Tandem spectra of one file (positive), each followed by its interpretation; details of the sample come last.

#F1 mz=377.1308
strong (>30%): 74.023 [C2H4NO2+] 84.044 [C4H6NO+] 133.061 [C4H9N2O3+] 217.082 [C8H13N2O5+]
medium (5-30%): 70.029 [C3H4NO+] 87.054 102.055 [C4H8NO2+] 130.050 [C5H8NO3+] 244.094 [C9H14N3O5+] 245.076 [C9H13N2O6+]
Call: Ion C13H21N4O9+, likely [M+H]+ of C13H20N4O9; structure open. (p = 0.95). Elutes at 77 s.
Chance of each structure for C13H20N4O9 [M+H]+: Asp-Glu-Asn, NC(=O)CC(NC(=O)C(CCC(=O)O)NC(=O)C(N)CC(=O)O)C(=O)O: 0.46; Glu-Asp-Asn, NC(=O)CC(NC(=O)C(CC(=O)O)NC(=O)C(N)CCC(=O)O)C(=O)O: 0.03; not listed: 0.51

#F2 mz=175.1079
strong (>30%): 70.065 [C4H8N+] 112.076 [C6H10NO+ (loss of CH5NO2)]
medium (5-30%): 56.049 [C3H6N+] 84.080 [C5H10N+ (loss of C2H5NO3)] 113.071 [C5H9N2O+ (loss of C2H6O2)] 116.071 [C5H10NO2+ (loss of C2H5NO)] 159.077 [C6H11N2O3+ (loss of CH4)]
weak (<5%): 72.081 84.044 130.087 [C6H12NO2+ (loss of CH3NO)]
Call: Ion formula C7H15N2O3+; adduct and structure open. Likely class: Carboxylic acids and derivatives. (p = 0.99). Elutes at 79 s.

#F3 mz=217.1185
strong (>30%): 70.065 [C4H8N+]
medium (5-30%): 60.044 [C2H6NO+] 84.044 [C4H6NO+] 126.055 [C6H8NO2+ (loss of C3H9NO2)] 171.077 [C7H11N2O3+ (loss of C2H6O)] 175.120 199.071
weak (<5%): 84.080 [C5H10N+] 116.072 [C5H10NO2+] 153.066
Call: Ion C9H17N2O4+, likely [M+H]+ of C9H16N2O4; structure open. Likely class: Carboxylic acids and derivatives. (p = 0.96). Elutes at 80 s.

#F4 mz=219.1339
strong (>30%): 72.080 [C4H10N+] 86.096 [C5H12N+]
medium (5-30%): 55.054 56.049 [C3H6N+] 69.069 [C5H9+] 74.059 [C3H8NO+] 84.080 [C5H10N+]
weak (<5%): 57.057 70.065 [C4H8N+] 87.100
Call: Level 3: related to the [M+H]+ ion of gamma-Glutamyl-2-aminobutyric acid, CCC(NC(=O)CCC(N)C(=O)O)C(=O)O, with +H2 -O (-13.9793 Da). Formula C9H18N2O4, [M+H]+. The link is tentative. Elutes at 85 s.

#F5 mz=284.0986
strong (>30%): 135.031 [C5H3N4O+] 152.057 [C5H6N5O+]
medium (5-30%): 110.035 [C4H4N3O+] 154.085 [C6H10N4O+•]
weak (<5%): 55.028 136.034 153.062
Call: Ion C10H14N5O5+, likely [M+H]+ of C10H13N5O5; structure open. (p = 0.94). Elutes at 95 s.
Chance of each structure for C10H13N5O5 [M+H]+: Guanosine, Nc1nc2c(ncn2C2OC(CO)C(O)C2O)c(=O)[nH]1: 0.20; not listed: 0.80

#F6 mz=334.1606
strong (>30%): 72.080 [C4H10N+] 159.113 [C7H15N2O2+]
medium (5-30%): 60.045 [C2H6NO+] 86.097 [C5H12N+] 87.099 132.102 [C6H14NO2+] 148.060 [C5H10NO4+] 154.082 [C3H12N3O4+] 187.109 204.062 [C6H10N3O5+]
Call: Ion C13H24N3O7+, likely [M+H]+ of C13H23N3O7; structure open. Likely class: Polypeptides. (p = 0.95). Elutes at 125 s.
Chance of each structure for C13H23N3O7 [M+H]+: Ser-Val-Glu, CC(C)C(NC(=O)C(N)CO)C(=O)NC(CCC(=O)O)C(=O)O: 0.53; not listed: 0.47

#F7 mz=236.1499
strong (>30%): 70.065 [C4H8N+] 84.044 [C4H6NO+] 84.080 [C5H10N+]
medium (5-30%): 56.049 [C3H6N+] 72.080 [C4H10N+] 91.055 [C7H7+] 110.072 [C5H8N3+] 129.103 [C6H13N2O+]
weak (<5%): 55.054 [C4H7+] 130.049
Call: Ion formula C11H18N5O+; adduct and structure open. This ion alone may not settle the call. (p = 0.92). Elutes at 163 s.

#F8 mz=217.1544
strong (>30%): 55.054 [C4H7+] 72.081 [C4H10N+]
medium (5-30%): 73.083 84.045 [C4H6NO+] 84.081 [C5H10N+] 86.096 [C5H12N+]
weak (<5%): 57.057 70.065 [C4H8N+] 118.087 130.106
Call: Ion C10H21N2O3+, likely [M+H]+ of C10H20N2O3; structure open. Likely class: Carboxylic acids and derivatives. (p = 0.98). Elutes at 185 s.
Chance of each structure for C10H20N2O3 [M+H]+: Valylvaline, CC(C)C(N)C(=O)NC(C(=O)O)C(C)C: 0.20; not listed: 0.80

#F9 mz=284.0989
strong (>30%): 135.030 [C5H3N4O+] 152.057 [C5H6N5O+]
medium (5-30%): 110.035 [C4H4N3O+]
weak (<5%): 70.065 134.045 136.034 153.057
Call: Ion C10H14N5O5+, likely [M+H]+ of C10H13N5O5; structure open. Likely class: Purine nucleosides. (p = 0.97). Elutes at 188 s.
Chance of each structure for C10H13N5O5 [M+H]+: Guanosine, Nc1nc2c(ncn2C2OC(CO)C(O)C2O)c(=O)[nH]1: 0.36; not listed: 0.64

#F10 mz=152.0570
strong (>30%): 135.030 [C5H3N4O+ (loss of NH3)] 152.058 [precursor]
medium (5-30%): 68.982 78.997 80.026 96.988 110.010 110.036 128.018
weak (<5%): 65.011
Call: Ion formula C5H6N5O+; adduct and structure open. (p = 0.99). Elutes at 191 s.

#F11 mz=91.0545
strong (>30%): 91.054 [precursor]
medium (5-30%): 51.022 [C4H3+ (loss of C3H4)] 62.016 63.021 65.038 [C5H5+ (loss of C2H2)]
weak (<5%): 50.014 [C4H2+•] 89.039
Call: Ion formula C7H7+; adduct and structure open. (p = 0.99). Elutes at 215 s.

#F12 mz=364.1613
strong (>30%): 70.065 [C4H8N+] 110.071 [C5H8N3+] 156.077 [C6H10N3O2+] 181.097 [C9H13N2O2+]
medium (5-30%): 72.081 [C4H10N+] 83.060 [C4H7N2+] 84.045 [C4H6NO+] 120.080 166.060 229.156
Call: Ion C16H22N5O5+, likely [M+H]+ of C16H21N5O5; structure open. (p = 0.91). Elutes at 217 s.
Chance of each structure: O=C1CCC(C(=O)N2CCCC2C(=O)NC(Cc2cnc[nH]2)C(=O)O)N1 as [M+H]+ (in silico): 0.13; NC(CCC(=O)O)C(=O)N1CCCC1C(=O)NC(Cc1cnc[nH]1)C(=O)O as [M+H-H2O]+: 0.08; Pglu-his-pro, O=C1CCC(C(=O)NC(Cc2c[nH]cn2)C(=O)N2CCCC2C(=O)O)N1 as [M+H]+: 0.07; C=C(NC(C)=O)C(=O)N1CCCC1C(=O)NC(Cc1cnc[nH]1)C(=O)O as [M+H]+ (in silico): 0.03; not listed: 0.69

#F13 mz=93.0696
strong (>30%): 77.038 [C6H5+ (loss of CH4)] 91.054
medium (5-30%): 50.015 [C4H2+•] 51.023 [C4H3+ (loss of C3H6)] 65.038 [C5H5+ (loss of C2H4)] 78.047 93.070 [precursor]
Call: Ion formula C7H9+; adduct and structure open. (p = 1.00). Elutes at 221 s.

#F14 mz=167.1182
strong (>30%): 120.081 [C8H10N+ (loss of CH5NO)]
medium (5-30%): 77.038 [C6H5+ (loss of C3H10N2O)] 91.055 [C7H7+ (loss of C2H8N2O)] 103.055 [C8H7+ (loss of CH8N2O)] 105.045 [C6H5N2+ (loss of C3H10O)] 121.084
weak (<5%): 79.054 [C6H7+ (loss of C3H8N2O)]
Call: Ion formula C9H15N2O+; adduct and structure open. (p = 0.96). Elutes at 245 s.

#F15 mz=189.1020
strong (>30%): 171.092 [C11H11N2+ (loss of H2O)] 189.103 [precursor]
medium (5-30%): 70.029 [C3H4NO+] 77.038 [C6H5+] 86.095 89.039 [C7H5+] 91.054 [C7H7+ (loss of C4H6N2O)] 116.049 [C8H6N+ (loss of C3H7NO)] 118.066 [C8H8N+ (loss of C3H5NO)] 169.082
Call: Ion C11H13N2O+, likely [M+H]+ of C11H12N2O; structure open. Likely class: Azoles. (p = 0.97). Elutes at 295 s.

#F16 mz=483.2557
strong (>30%): 84.044 [C4H6NO+] 84.081 [C5H10N+] 129.103 [C6H13N2O+]
medium (5-30%): 70.064 [C4H8N+] 136.062 [C5H6N5+] 240.132 244.165 [C11H22N3O3+] 483.256 [precursor]
weak (<5%): 85.084 240.101
Call: Ion C21H35N6O7+, likely [M+H]+ of C21H34N6O7; structure open. (p = 0.94). Elutes at 324 s.
Chance of each structure for C21H34N6O7 [M+H]+: NCCCCC(NC(=O)C(CCC(N)=O)NC(=O)C1CCC(=O)N1)C(=O)N1CCCC1C(=O)O (in silico): 0.20; not listed: 0.80

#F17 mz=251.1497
strong (>30%): 86.096 [C5H12N+] 110.071 [C5H8N3+] 137.046 [C5H5N4O+] 178.135 [C10H16N3+ (loss of C2H3NO2)] 251.150 [precursor]
medium (5-30%): 81.044 [C4H5N2+] 82.052 83.060 [C4H7N2+] 166.061 [C7H8N3O2+ (loss of C5H11N)] 223.156 [C11H19N4O+ (loss of CO)]
Call: Ion formula C12H19N4O2+; adduct and structure open. (p = 1.00). Elutes at 330 s.

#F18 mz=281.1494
strong (>30%): 72.080 [C4H10N+] 91.054 [C7H7+] 136.076 [C8H10NO+]
medium (5-30%): 70.066 [C4H8N+] 84.043 84.080 [C5H10N+] 86.096 [C5H12N+] 107.051 129.104 150.075
Call: Ion C14H21N2O4+, likely [M+H]+ of C14H20N2O4; structure open. Likely class: Carboxylic acids and derivatives. (p = 0.97). Elutes at 330 s.
Chance of each structure for C14H20N2O4 [M+H]+: Val-Tyr, CC(C)C(N)C(=O)NC(Cc1ccc(O)cc1)C(=O)O: 0.15; Tyrosyl-Valine, CC(C)C(NC(=O)C(N)Cc1ccc(O)cc1)C(=O)O: 0.12; CCCC(N)C(=O)NC(Cc1ccc(O)cc1)C(=O)O: 0.05; not listed: 0.68

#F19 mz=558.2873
strong (>30%): 70.064 [C4H8N+] 226.118 [C10H16N3O3+] 358.172 [C14H24N5O6+]
medium (5-30%): 84.044 [C4H6NO+] 86.096 [C5H12N+] 115.087 [C5H11N2O+] 173.128 [C8H17N2O2+] 261.120 [C9H17N4O5+] 341.147 [C14H21N4O6+] 359.175
Call: Ion C23H40N7O9+, likely [M+H]+ of C23H39N7O9; structure open. Likely class: Polypeptides. (p = 0.99). Elutes at 356 s.
Chance of each structure for C23H39N7O9 [M+H]+: CC(C)CC(NC(=O)C(N)CO)C(=O)N1CCCC1C(=O)NC(CCC(N)=O)C(=O)NC(CC(N)=O)C(=O)O: 0.11; CCC(C)C(NC(=O)C(N)CO)C(=O)N1CCCC1C(=O)NC(CCC(N)=O)C(=O)NC(CC(N)=O)C(=O)O (in silico): 0.03; not listed: 0.86

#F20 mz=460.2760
strong (>30%): 86.096 [C5H12N+] 199.181 [C11H23N2O+] 234.108 [C8H16N3O5+]
medium (5-30%): 69.069 [C5H9+] 70.065 [C4H8N+] 84.044 [C4H6NO+] 130.050 [C5H8NO3+] 147.077 [C5H11N2O3+] 217.082 [C8H13N2O5+] 227.175 [C12H23N2O2+]
Call: Ion formula C20H38N5O7+; adduct and structure open. Likely class: Polypeptides. (p = 1.00). Elutes at 358 s.

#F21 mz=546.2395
strong (>30%): 70.064 [C4H8N+] 203.103 [C8H15N2O4+]
medium (5-30%): 72.080 [C4H10N+] 84.044 [C4H6NO+] 102.055 [C4H8NO2+] 204.106 245.077 [C9H13N2O6+]
weak (<5%): 181.062 227.065
Call: Ion formula C22H36N5O11+; adduct and structure open. Likely class: Polypeptides. (p = 1.00). Elutes at 362 s.

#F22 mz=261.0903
strong (>30%): 84.044 [C4H6NO+] 86.096 [C5H12N+]
medium (5-30%): 56.049 [C3H6N+] 70.065 [C4H8N+] 104.053 [C4H10NS+] 130.050 [C5H8NO3+] 132.103 [C6H14NO2+] 150.058 [C5H12NO2S+] 167.081 [C8H11N2O2+ (loss of C2H6O2S)] 198.112 [C10H16NO3+ (loss of HNOS)]
Call: Tentative composition C10H17N2O4S+. Likely class: Carboxylic acids and derivatives. (p = 0.82). Elutes at 376 s.

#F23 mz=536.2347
strong (>30%): 136.076 [C8H10NO+]
medium (5-30%): 70.064 [C4H8N+] 84.044 [C4H6NO+] 91.055 [C7H7+] 116.071 [C5H10NO2+] 119.051 181.098 [C9H13N2O2+] 227.102 [C10H15N2O4+] 292.129 [C14H18N3O4+] 421.171 [C19H25N4O7+]
Call: Ion C24H34N5O9+, likely [M+H]+ of C24H33N5O9; structure open. (p = 0.97). Elutes at 381 s.
Chance of each structure for C24H33N5O9 [M+H]+: NC(=O)CCC(NC(=O)C(N)Cc1ccc(O)cc1)C(=O)NC(CCC(=O)O)C(=O)N1CCCC1C(=O)O (in silico): 0.23; not listed: 0.77

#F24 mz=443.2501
strong (>30%): 70.065 [C4H8N+] 86.096 [C5H12N+] 231.099 [C9H15N2O5+] 244.129 [C10H18N3O4+]
medium (5-30%): 72.080 [C4H10N+] 84.044 [C4H6NO+] 147.076 [C5H11N2O3+] 185.165 [C10H21N2O+] 230.113 [C9H16N3O4+] 232.101
Call: Ion C20H35N4O7+, likely [M+H]+ of C20H34N4O7; structure open. (p = 0.99). Elutes at 387 s.

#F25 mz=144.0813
strong (>30%): 144.081 [precursor]
medium (5-30%): 77.037 85.027 88.993 89.039 [C7H5+ (loss of C3H5N)] 90.045 102.046 [C8H6+•] 115.054 [C9H7+ (loss of CH3N)] 117.058 [C8H7N+•] 117.069 [C9H9+ (loss of HCN)]
Call: Ion formula C10H10N+; adduct and structure open. Likely class: Indoles and derivatives. (p = 1.00). Elutes at 387 s.

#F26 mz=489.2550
strong (>30%): 70.064 [C4H8N+] 72.080 [C4H10N+] 84.044 [C4H6NO+] 86.096 [C5H12N+] 215.140 [C10H19N2O3+] 243.134 [C11H19N2O4+] 247.129 [C10H19N2O5+]
medium (5-30%): 102.056 [C4H8NO2+] 120.081 [C8H10N+] 148.061 [C5H10NO4+]
Call: Ion C21H37N4O9+, likely [M+H]+ of C21H36N4O9; structure open. Likely class: Polypeptides. (p = 0.97). Elutes at 392 s.

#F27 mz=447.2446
strong (>30%): 72.080 [C4H10N+] 86.096 [C5H12N+] 173.130 187.145 [C9H19N2O2+] 197.128 [C10H17N2O2+] 201.124 [C9H17N2O3+] 215.140 [C10H19N2O3+]
medium (5-30%): 70.065 [C4H8N+] 74.060 [C3H8NO+] 233.114 [C9H17N2O5+]
Call: Ion C19H35N4O8+, likely [M+H]+ of C19H34N4O8; structure open. Likely class: Polypeptides. (p = 0.94). Elutes at 397 s.
Chance of each structure for C19H34N4O8 [M+H]+: CCC(C)C(N)C(=O)NC(C(=O)NC(C(=O)NC(CC(=O)O)C(=O)O)C(C)C)C(C)O (in silico): 0.14; not listed: 0.86

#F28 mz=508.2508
strong (>30%): 110.071 [C5H8N3+]
medium (5-30%): 70.065 [C4H8N+] 84.044 [C4H6NO+] 86.096 [C5H12N+] 136.076 [C8H10NO+] 227.114 391.209 [C18H27N6O4+] 508.251 [precursor]
weak (<5%): 83.060 [C4H7N2+] 111.074
Call: Ion C22H34N7O7+, likely [M+H]+ of C22H33N7O7; structure open. (p = 0.90). Elutes at 407 s.
Chance of each structure for C22H33N7O7 [M+H]+: CCC(C)C(NC(=O)CNC(=O)C1CCC(=O)N1)C(=O)NC(Cc1cnc[nH]1)C(=O)NC(C)C(=O)O (in silico): 0.18; not listed: 0.82

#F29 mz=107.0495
strong (>30%): 77.038 [C6H5+ (loss of CH2O)] 105.045 107.050
medium (5-30%): 50.014 [C4H2+•] 53.039 [C4H5+ (loss of C3H2O)] 79.018 [C5H3O+ (loss of C2H4)] 79.053 [C6H7+ (loss of CO)]
weak (<5%): 55.015 63.021 78.043
Call: Ion formula C7H7O+; adduct and structure open. Possibly formed in the source. (p = 1.00). Elutes at 410 s.

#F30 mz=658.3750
strong (>30%): 70.065 [C4H8N+] 84.044 [C4H6NO+] 86.096 [C5H12N+] 101.071 [C4H9N2O+] 215.139 [C10H19N2O3+] 444.246 [C19H34N5O7+]
medium (5-30%): 74.060 [C3H8NO+] 230.113 [C9H16N3O4+] 316.187 325.187
Call: Ion C29H52N7O10+, likely [M+H]+ of C29H51N7O10; structure open. Likely class: Polypeptides. (p = 0.94). Elutes at 423 s.

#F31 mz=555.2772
strong (>30%): 70.065 [C4H8N+] 212.103 [C9H14N3O3+] 327.167
medium (5-30%): 86.096 [C5H12N+] 116.071 [C5H10NO2+] 125.072 [C6H9N2O+] 167.083 [C8H11N2O2+] 171.077 [C7H11N2O3+] 184.109 196.062
Call: Ion C24H39N6O9+, likely [M+H]+ of C24H38N6O9; structure open. Likely class: Polypeptides. (p = 0.97). Elutes at 425 s.
Chance of each structure for C24H38N6O9 [M+H]+: CCC(C)C(NC(=O)C(N)CC(=O)O)C(=O)N1CCCC1C(=O)NC(CC(N)=O)C(=O)N1CCCC1C(=O)O (in silico): 0.19; not listed: 0.81

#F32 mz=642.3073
strong (>30%): 70.065 [C4H8N+] 86.096 [C5H12N+] 212.103 [C9H14N3O3+] 327.167
medium (5-30%): 116.071 [C5H10NO2+] 157.061 [C6H9N2O3+] 167.082 [C8H11N2O2+] 184.108 [C8H14N3O2+] 196.060 [C9H10NO4+] 213.106
Call: Ion C27H44N7O11+, likely [M+H]+ of C27H43N7O11; structure open. Likely class: Polypeptides. (p = 0.94). Elutes at 431 s.

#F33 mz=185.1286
strong (>30%): 86.096 [C5H12N+ (loss of C4H5NO2)] 112.112 [C7H14N+ (loss of C2H3NO2)]
medium (5-30%): 69.070 [C5H9+] 72.044 [C3H6NO+] 85.038 114.092 [C6H12NO+ (loss of C3H5NO)] 128.058 140.107 [C8H14NO+ (loss of CH3NO)] 157.133 [C8H17N2O+ (loss of CO)] 185.129 [precursor]
Call: Ion C9H17N2O2+, likely [M+H]+ of C9H16N2O2; structure open. Likely class: Carboxylic acids and derivatives. (p = 0.97). Elutes at 431 s.
Chance of each structure for C9H16N2O2 [M+H]+: 3-[(2S)-Butan-2-yl]-6-methylpiperazine-2,5-dione, CCC(C)C1NC(=O)C(C)NC1=O: 0.32; 3-methyl-6-(2-methylpropyl)piperazine-2,5-dione, CC(C)CC1NC(=O)C(C)NC1=O: 0.07; not listed: 0.61

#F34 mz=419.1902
strong (>30%): 70.065 [C4H8N+] 306.106 [C12H17N3NaO5+] 419.190 [precursor]
medium (5-30%): 72.080 [C4H10N+] 84.043 84.081 [C5H10N+] 86.096 [C5H12N+] 120.080 [C8H10N+] 129.102 [C6H13N2O+] 307.108
Call: Ion C18H28N4NaO6+, likely [M+Na]+ of C18H28N4O6; structure open. (p = 0.92). Elutes at 467 s.

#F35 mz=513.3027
strong (>30%): 70.065 [C4H8N+] 72.080 [C4H10N+] 186.087 [C7H12N3O3+] 229.155 [C11H21N2O3+]
medium (5-30%): 87.055 [C3H7N2O+] 99.055 [C4H7N2O+] 141.066 [C6H9N2O2+] 158.093 [C6H12N3O2+] 268.130 285.154 [C12H21N4O4+]
Call: Ion C23H41N6O7+, likely [M+H]+ of C23H40N6O7; structure open. (p = 0.90). Elutes at 470 s.
Chance of each structure for C23H40N6O7 [M+H]+: CCC(C)C(NC(=O)C1CCCN1C(=O)C(NC(=O)C(C)NC(=O)C(N)CC(N)=O)C(C)C)C(=O)O (in silico): 0.10; CC(C)CC(NC(=O)C1CCCN1C(=O)C(NC(=O)C(C)NC(=O)C(N)CC(N)=O)C(C)C)C(=O)O (in silico): 0.04; not listed: 0.86

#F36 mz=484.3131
strong (>30%): 70.065 [C4H8N+] 72.080 [C4H10N+] 127.087 [C6H11N2O+] 155.082 [C7H11N2O2+] 215.139 [C10H19N2O3+] 272.161 [C12H22N3O4+]
medium (5-30%): 86.096 [C5H12N+] 185.165 [C10H21N2O+] 213.160 [C11H21N2O2+] 216.142
Call: Ion C23H42N5O6+, likely [M+H]+ of C23H41N5O6; structure open. Likely class: Polypeptides. (p = 1.00). Elutes at 477 s.
Chance of each structure for C23H41N5O6 [M+H]+: CC(C)CC(NC(=O)C(N)C(C)C)C(=O)NCC(=O)N1CCCC1C(=O)NC(C(=O)O)C(C)C: 0.47; CCC(C)C(NC(=O)C(N)C(C)C)C(=O)NCC(=O)N1CCCC1C(=O)NC(C(=O)O)C(C)C (in silico): 0.04; CCC(C)C(N)C(=O)NC(C(=O)NCC(=O)N1CCCC1C(=O)NC(C(=O)O)C(C)C)C(C)C (in silico): 0.04; not listed: 0.45

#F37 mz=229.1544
strong (>30%): 70.065 [C4H8N+]
medium (5-30%): 69.071 [C5H9+] 86.095 116.069 123.082 130.068 145.933 181.101 183.076 227.072
Call: Ion formula C11H21N2O3+; adduct and structure open. Likely class: Carboxylic acids and derivatives. Possibly formed in the source. (p = 0.97). Elutes at 498 s.

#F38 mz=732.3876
strong (>30%): 70.065 [C4H8N+] 84.044 [C4H6NO+] 86.096 [C5H12N+] 101.071 [C4H9N2O+] 120.081 [C8H10N+] 344.182
medium (5-30%): 227.103 [C10H15N2O4+] 233.165 [C14H21N2O+] 261.159 [C15H21N2O2+] 389.219
Call: Ion C35H54N7O10+, likely [M+H]+ of C35H53N7O10; structure open. Likely class: Carboxylic acids and derivatives. (p = 0.93). Elutes at 514 s.
Chance of each structure for C35H53N7O10 [M+H]+: CC(C)CC(NC(=O)C(N)Cc1ccccc1)C(=O)NC(CCC(N)=O)C(=O)N1CCCC1C(=O)NC(CCC(=O)O)C(=O)NC(C(=O)O)C(C)C (in silico): 0.19; not listed: 0.81

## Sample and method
Species: Pseudomonas aeruginosa
Instrument: timsTOF Pro
Strain: isolate F1764
Extract: methanol
Time: grown to OD600 about 2
Material: bacterial cell pellet
Method: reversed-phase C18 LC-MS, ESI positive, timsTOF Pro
Medium: LB medium
Title: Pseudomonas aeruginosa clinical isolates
Tags: Pseudomonas aeruginosa
Repository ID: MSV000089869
